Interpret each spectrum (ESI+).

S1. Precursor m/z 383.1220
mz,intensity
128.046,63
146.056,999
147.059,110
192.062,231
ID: Ion formula C20H19N2O6+; adduct and structure open. (p = 0.98). Eluted at 3.2 min.
Candidates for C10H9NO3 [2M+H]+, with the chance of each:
  0.30 5-hydroxyindole-3-acetic acid, O=C(O)Cc1c[nH]c2ccc(O)cc12
  0.12 (2-oxo-2,3-dihydro-1H-indol-3-yl)acetic acid, O=C(O)CC1C(O)=Nc2ccccc21
  0.58 other

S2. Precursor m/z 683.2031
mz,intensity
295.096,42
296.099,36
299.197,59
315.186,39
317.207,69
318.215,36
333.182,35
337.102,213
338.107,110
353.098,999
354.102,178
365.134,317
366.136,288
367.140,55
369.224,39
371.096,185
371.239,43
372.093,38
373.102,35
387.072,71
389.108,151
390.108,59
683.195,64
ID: Ion formula C36H36NaO12+; adduct and structure open. (p = 0.94). Eluted at 4.1 min.
Peaks:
  295.096: C9H20NaO9+
  371.096: C16H19O10+
  683.195: C36H36NaO12+ precursor

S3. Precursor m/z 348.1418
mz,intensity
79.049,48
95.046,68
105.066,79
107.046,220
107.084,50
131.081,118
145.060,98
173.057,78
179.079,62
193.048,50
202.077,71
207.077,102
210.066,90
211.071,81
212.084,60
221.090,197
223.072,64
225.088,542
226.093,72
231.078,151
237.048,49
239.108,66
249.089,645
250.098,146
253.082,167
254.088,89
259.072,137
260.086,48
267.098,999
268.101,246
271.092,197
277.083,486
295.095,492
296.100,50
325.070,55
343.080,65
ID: Likely formula C18H18O6 ([M+NH4]+, ion C18H22NO6+). (p = 0.96). Eluted at 4.1 min.
Peaks:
  107.084: C8H11+
  173.057: C11H9O2+
  193.048: C10H9O4+
  207.077: C15H11O+
  223.072: C15H11O2+
  225.088: C15H13O2+
  231.078: C17H11O+
  249.089: C17H13O2+
  253.082: C16H13O3+
  259.072: C18H11O2+
  267.098: C17H15O3+
  271.092: C16H15O4+
  277.083: C18H13O3+

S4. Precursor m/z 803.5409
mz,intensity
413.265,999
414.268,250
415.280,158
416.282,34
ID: Ion formula C48H76NaO8+; adduct and structure open. Likely class: Steroids and steroid derivatives. (p = 1.00). Eluted at 5.8 min.
Peaks:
  413.265: C26H37O4+

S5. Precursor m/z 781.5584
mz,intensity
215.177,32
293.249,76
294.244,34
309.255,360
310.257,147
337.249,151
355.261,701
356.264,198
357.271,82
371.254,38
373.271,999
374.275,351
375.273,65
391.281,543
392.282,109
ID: Ion formula C48H77O8+; adduct and structure open. (p = 1.00). Eluted at 6.0 min.
Peaks:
  309.255: C23H33+
  337.249: C24H33O+
  355.261: C24H35O2+
  373.271: C24H37O3+
  391.281: C24H39O4+

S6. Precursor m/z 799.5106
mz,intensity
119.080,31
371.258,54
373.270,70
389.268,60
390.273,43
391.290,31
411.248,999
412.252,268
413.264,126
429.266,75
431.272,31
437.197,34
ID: Ion formula C48H72NaO8+; adduct and structure open. Likely class: Steroids and steroid derivatives. (p = 0.99). Eluted at 6.1 min.
Peaks:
  373.270: C24H37O3+

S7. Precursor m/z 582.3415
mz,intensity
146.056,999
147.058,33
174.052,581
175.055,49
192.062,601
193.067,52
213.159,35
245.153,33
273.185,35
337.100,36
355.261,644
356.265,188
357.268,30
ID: Ion formula C34H48NO7+; adduct and structure open. This ion alone may not settle the call. (p = 0.95). Eluted at 6.4 min.
Peaks:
  174.052: C10H8NO2+
  192.062: C10H10NO3+
  355.261: C24H35O2+

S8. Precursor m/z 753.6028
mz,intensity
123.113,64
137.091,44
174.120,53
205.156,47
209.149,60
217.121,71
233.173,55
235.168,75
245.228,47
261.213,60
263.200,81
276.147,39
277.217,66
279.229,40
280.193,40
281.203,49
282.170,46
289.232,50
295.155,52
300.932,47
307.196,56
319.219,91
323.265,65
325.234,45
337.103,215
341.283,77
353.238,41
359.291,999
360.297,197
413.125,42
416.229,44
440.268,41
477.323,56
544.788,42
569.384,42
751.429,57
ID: Ion formula C48H81O6+; adduct and structure open. (p = 0.93). Eluted at 7.3 min.
Peaks:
  205.156: C14H21O+
  217.121: C14H17O2+
  233.173: C12H25O4+
  235.168: C15H23O2+
  289.232: C16H33O4+
  325.234: C19H33O4+
  359.291: C24H39O2+

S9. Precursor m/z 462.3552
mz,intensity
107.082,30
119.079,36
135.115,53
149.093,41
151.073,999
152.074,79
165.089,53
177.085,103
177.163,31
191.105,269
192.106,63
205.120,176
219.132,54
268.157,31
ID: Likely formula C28H44O4 ([M+NH4]+, ion C28H48NO4+). (p = 0.93). Eluted at 7.4 min.
Peaks:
  135.115: C10H15+
  151.073: C9H11O2+
  165.089: C10H13O2+
  191.105: C12H15O2+
  205.120: C13H17O2+

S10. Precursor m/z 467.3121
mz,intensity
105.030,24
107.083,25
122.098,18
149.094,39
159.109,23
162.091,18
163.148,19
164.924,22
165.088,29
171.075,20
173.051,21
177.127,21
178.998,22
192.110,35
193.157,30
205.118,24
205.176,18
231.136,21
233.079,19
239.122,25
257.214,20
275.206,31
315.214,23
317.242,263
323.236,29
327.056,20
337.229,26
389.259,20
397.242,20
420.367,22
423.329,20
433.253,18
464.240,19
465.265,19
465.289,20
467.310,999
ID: Likely formula C28H44O4 ([M+Na]+, ion C28H44NaO4+). This ion alone may not settle the call. (p = 0.92). Eluted at 7.4 min.
Peaks:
  105.030: C5H6NaO+
  107.083: C8H11+
  149.094: C10H13O+
  165.088: C10H13O2+
  171.075: C10H12NaO+
  193.157: C13H21O+
  205.118: C11H18NaO2+
  205.176: C11H25O3+
  231.136: C15H19O2+
  233.079: C13H13O4+
  239.122: C11H20NaO4+
  467.310: C28H44NaO4+ precursor

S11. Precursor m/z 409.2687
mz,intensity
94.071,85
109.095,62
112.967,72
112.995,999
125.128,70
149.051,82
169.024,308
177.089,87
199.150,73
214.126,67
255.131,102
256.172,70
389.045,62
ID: Unassigned. Eluted at 7.9 min.

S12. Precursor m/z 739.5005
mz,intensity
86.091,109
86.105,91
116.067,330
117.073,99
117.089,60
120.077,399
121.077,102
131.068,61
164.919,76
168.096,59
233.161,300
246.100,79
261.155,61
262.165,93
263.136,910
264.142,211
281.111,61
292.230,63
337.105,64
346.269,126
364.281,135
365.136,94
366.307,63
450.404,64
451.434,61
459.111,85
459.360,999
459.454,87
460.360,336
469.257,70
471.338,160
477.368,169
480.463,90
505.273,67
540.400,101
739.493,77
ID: Likely formula C42H66N4O7 ([M+H]+, ion C42H67N4O7+). Likely class: Carboxylic acids and derivatives. (p = 0.93). Eluted at 8.1 min.
Peaks:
  117.089: C6H13O2+
  168.096: C4H14N3O4+
  233.161: C14H21N2O+
  246.100: C16H12N3+
  261.155: C15H21N2O2+
  263.136: C14H19N2O3+
  281.111: C13H17N2O5+
  364.281: C22H38NO3+
  366.307: C21H40N3O2+
  450.404: C32H52N+
  451.434: C27H55N4O+
  459.454: C32H59O+
  471.338: C25H47N2O6+
  477.368: C33H49O2+
  540.400: C34H54NO4+
  739.493: C42H67N4O7+ precursor

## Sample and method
Sample origin: Mus musculus
Instrument: maXis
Material: feces
Strain: C57BL/6NHsd
Title: Letrozole Treated Mice Fecal Metabolome
